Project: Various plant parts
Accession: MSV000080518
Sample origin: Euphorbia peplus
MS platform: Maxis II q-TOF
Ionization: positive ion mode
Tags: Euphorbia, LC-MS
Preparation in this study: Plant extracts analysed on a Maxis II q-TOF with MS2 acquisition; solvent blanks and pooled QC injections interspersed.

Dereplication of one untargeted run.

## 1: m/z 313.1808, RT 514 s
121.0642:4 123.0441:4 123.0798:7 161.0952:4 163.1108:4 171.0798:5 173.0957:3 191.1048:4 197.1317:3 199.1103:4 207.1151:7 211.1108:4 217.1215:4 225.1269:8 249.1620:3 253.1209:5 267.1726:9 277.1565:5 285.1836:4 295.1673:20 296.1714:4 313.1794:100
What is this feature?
Best ion formula, uncertain: C20H25O3+.

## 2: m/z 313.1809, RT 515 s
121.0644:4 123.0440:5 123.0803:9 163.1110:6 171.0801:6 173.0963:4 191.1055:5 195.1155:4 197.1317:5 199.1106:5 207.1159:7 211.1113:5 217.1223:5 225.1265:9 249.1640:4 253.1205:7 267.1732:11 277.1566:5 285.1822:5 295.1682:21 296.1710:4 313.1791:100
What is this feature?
Fragments: 295.1682 C20H23O2+, 267.1732 C19H23O+, 225.1265 C16H17O+, 123.0803 C8H11O+. Best ion formula, uncertain: C20H25O3+.

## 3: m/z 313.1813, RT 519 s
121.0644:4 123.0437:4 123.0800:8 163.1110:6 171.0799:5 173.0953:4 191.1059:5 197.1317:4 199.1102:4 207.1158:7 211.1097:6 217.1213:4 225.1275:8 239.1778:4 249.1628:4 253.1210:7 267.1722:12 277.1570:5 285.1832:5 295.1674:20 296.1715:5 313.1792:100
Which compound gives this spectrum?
Best ion formula, uncertain: C20H25O3+.

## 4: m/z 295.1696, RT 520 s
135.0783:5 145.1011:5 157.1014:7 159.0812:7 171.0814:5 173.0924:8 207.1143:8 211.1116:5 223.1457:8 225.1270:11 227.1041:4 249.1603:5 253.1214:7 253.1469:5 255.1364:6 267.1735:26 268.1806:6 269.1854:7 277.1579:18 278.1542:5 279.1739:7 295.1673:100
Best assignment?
Composition C20H23O2+; not identified further.

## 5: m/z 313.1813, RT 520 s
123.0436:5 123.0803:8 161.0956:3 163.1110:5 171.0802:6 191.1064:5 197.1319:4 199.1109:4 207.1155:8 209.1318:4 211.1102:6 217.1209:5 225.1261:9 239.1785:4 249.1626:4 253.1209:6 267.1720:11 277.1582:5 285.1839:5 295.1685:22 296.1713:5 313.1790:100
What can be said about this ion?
Main product ions: 295.1685 C20H23O2+, 267.1720 C19H23O+, 225.1261 C16H17O+. Best ion formula, uncertain: C20H25O3+.
